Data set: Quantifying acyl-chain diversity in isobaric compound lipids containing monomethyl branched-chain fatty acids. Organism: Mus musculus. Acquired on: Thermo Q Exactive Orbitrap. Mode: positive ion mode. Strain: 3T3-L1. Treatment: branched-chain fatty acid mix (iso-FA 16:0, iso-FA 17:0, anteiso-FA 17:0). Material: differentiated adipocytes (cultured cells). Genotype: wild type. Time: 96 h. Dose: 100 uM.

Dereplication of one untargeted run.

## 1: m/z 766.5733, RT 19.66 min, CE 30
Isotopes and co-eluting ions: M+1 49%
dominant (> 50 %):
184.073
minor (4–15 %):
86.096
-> The ion is C44H81NO7P+. Class: Glycerophospholipids.

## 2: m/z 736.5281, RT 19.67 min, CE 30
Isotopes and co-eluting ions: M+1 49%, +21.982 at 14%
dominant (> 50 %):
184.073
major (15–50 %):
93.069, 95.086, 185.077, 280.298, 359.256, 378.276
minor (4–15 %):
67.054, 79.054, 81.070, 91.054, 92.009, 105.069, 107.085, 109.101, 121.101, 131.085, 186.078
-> Fragment formulas: 359.256 C23H35O3+, 184.073 C5H15NO4P+. Lipid: PC O-34:6 (C42H74NO7P, [M+H]+).

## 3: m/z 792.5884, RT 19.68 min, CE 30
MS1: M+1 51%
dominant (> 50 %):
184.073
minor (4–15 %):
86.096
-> Level 3: PC O-38:6 | C46H82NO7P | [M+H]+.

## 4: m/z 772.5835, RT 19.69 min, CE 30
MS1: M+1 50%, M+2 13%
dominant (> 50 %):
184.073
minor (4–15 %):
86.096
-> Assigned ions: 184.073 C5H15NO4P+, 86.096 C5H12N+. Likely formula C43H82NO8P ([M+H]+, ion C43H83NO8P+). Class: Glycerophospholipids.

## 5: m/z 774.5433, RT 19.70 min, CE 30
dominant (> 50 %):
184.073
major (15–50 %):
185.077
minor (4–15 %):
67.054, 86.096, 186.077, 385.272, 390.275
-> Assigned ions: 390.275 C20H41NO4P+, 385.272 C25H37O3+, 184.073 C5H15NO4P+, 86.096 C5H12N+, 67.054 C5H7+. The ion is C45H77NO7P+. Class: Glycerophospholipids.

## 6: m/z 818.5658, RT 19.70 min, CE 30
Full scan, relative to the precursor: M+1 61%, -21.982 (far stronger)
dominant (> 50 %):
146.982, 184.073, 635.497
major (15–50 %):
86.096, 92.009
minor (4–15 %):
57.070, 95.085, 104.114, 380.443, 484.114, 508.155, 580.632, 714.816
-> The ion is C45H82NNaO8P+. Class: Glycerophospholipids.

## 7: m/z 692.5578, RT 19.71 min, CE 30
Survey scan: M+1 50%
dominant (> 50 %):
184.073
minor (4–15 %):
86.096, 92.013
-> Level 3: PC O-30:0 | C38H78NO7P | [M+H]+.

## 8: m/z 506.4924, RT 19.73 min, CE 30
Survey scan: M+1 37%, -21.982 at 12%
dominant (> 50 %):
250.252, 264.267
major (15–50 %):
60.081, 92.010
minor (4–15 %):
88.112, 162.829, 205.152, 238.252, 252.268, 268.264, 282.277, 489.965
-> Level 3: Cer 33:1;O2 | C33H65NO3 | [M+H-H2O]+. Only the total of carbons and double bonds is known.

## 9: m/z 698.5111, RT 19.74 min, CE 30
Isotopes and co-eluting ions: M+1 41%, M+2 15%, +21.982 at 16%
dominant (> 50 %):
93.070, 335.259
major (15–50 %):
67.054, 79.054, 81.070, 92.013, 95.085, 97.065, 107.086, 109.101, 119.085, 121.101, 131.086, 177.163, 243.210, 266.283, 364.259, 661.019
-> The ion is C39H73NO7P+. Class: Glycerophospholipids.

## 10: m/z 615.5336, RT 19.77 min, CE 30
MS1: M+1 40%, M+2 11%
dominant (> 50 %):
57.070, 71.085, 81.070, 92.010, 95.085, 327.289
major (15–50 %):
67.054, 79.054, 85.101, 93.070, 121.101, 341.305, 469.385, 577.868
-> Fragments: 95.085 C7H11+, 81.070 C6H9+, 71.085 C5H11+. C40H71O4+ fits the precursor and fragments; [M+H]+ of C40H70O4. Structure not assigned.

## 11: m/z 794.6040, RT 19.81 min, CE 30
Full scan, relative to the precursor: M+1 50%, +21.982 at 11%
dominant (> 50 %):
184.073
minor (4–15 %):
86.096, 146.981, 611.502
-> Likely formula C46H84NO7P ([M+H]+, ion C46H85NO7P+). Class: Glycerophospholipids.

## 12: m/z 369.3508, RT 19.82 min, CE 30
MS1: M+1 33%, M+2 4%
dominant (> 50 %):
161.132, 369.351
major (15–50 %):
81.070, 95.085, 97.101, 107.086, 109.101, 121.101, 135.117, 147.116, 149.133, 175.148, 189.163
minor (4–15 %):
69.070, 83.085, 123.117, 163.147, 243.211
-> The ion is C27H45+. Class: Steroids and steroid derivatives.

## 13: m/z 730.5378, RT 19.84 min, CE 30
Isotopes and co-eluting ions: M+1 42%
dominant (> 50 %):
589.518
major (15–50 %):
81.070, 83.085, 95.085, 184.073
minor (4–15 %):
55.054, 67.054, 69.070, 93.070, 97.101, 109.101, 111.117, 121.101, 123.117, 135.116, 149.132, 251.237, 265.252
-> Main product ions: 589.518 C38H69O4+, 184.073 C5H15NO4P+, 95.085 C7H11+, 81.070 C6H9+. The ion is C40H77NO8P+. Class: Glycerophospholipids.

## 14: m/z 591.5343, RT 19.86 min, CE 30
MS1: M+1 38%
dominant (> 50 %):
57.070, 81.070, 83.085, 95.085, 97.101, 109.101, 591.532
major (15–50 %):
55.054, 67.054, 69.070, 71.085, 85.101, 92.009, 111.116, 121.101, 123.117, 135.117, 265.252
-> Fragment formulas: 109.101 C8H13+, 97.101 C7H13+, 95.085 C7H11+, 81.070 C6H9+. Likely formula C38H72O5 ([M+H-H2O]+, ion C38H71O4+). Class: Glycerolipids.

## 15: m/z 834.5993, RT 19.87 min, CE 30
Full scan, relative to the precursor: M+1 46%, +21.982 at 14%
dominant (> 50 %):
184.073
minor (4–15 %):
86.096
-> [M+H]+ of PC 40:6, C48H84NO8P.

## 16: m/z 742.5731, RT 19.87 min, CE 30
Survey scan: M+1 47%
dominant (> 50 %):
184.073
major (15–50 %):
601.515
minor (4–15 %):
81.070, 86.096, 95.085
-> [M+H]+ of PC O-34:3, C42H80NO7P (rule-based lipid annotation).

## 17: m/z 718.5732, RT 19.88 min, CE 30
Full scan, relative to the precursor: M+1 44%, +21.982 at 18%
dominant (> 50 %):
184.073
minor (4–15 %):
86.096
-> [M+H]+ of PC O-32:1, C40H80NO7P (rule-based lipid annotation).

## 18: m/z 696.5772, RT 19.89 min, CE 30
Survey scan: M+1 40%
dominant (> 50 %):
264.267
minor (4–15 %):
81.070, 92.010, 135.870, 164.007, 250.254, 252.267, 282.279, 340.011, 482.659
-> [M+H-H2O]+ of HexCer 35:1;O2, C41H79NO8.

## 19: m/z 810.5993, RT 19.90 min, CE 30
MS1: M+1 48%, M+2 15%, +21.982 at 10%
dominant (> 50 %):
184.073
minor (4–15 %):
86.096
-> Assigned ions: 184.073 C5H15NO4P+, 86.096 C5H12N+. Likely formula C46H84NO8P ([M+H]+, ion C46H85NO8P+). Class: Glycerophospholipids.

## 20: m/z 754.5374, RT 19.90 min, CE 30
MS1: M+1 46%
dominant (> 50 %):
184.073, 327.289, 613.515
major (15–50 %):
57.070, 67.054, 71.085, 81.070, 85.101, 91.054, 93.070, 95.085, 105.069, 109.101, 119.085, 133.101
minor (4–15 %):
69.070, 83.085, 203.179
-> The ion is C42H77NO8P+. Class: Glycerophospholipids.

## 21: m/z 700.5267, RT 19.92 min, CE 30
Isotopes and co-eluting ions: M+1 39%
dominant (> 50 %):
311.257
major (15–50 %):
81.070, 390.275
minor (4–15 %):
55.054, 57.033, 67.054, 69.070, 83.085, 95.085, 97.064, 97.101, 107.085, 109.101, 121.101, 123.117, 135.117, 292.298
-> [M+H]+ of PE O-34:3, C39H74NO7P.

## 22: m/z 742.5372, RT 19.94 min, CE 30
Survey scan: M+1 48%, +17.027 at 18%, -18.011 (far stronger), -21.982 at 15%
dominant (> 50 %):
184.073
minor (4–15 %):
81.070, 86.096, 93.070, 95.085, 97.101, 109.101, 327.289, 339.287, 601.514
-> The ion is C41H77NO8P+. Class: Glycerophospholipids.

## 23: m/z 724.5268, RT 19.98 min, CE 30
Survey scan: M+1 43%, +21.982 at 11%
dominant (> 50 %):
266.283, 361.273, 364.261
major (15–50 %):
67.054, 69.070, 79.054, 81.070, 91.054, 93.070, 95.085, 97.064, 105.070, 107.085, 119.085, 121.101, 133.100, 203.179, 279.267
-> The ion is C41H75NO7P+. Class: Glycerophospholipids.

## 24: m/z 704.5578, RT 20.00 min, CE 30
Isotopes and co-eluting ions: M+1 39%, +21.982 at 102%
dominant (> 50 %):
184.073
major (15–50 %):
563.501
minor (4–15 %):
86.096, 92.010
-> Lipid: PC O-31:1 (C39H78NO7P, [M+H]+).

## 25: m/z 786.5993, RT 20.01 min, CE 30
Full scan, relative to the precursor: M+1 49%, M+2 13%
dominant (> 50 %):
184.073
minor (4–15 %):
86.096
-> Main product ions: 184.073 C5H15NO4P+, 86.096 C5H12N+. The ion is C44H85NO8P+. Class: Glycerophospholipids.

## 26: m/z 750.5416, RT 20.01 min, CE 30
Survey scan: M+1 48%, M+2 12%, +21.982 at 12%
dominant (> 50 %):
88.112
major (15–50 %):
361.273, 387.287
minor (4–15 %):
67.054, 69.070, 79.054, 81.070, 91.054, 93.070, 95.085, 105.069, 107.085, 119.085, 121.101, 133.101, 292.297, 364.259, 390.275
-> The ion is C43H77NO7P+. Class: Glycerophospholipids.

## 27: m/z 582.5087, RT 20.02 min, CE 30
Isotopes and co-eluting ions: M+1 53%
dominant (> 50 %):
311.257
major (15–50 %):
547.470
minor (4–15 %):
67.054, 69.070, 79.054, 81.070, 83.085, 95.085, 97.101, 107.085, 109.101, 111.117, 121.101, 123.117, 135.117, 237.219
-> Lipid: DG 16:1_16:1 (C35H64O5, [M+NH4]+).

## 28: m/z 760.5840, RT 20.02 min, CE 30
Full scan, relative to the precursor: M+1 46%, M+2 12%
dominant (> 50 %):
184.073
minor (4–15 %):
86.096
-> Peaks explained: 184.073 C5H15NO4P+, 86.096 C5H12N+. Likely formula C42H82NO8P ([M+H]+, ion C42H83NO8P+). Class: Glycerophospholipids.

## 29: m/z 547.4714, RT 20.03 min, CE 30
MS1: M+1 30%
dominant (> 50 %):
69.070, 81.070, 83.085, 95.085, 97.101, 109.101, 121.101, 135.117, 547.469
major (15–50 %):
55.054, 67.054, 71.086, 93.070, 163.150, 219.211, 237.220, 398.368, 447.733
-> Fragments: 95.085 C7H11+, 69.070 C5H9+. The ion is C35H63O4+. Class: Glycerolipids.
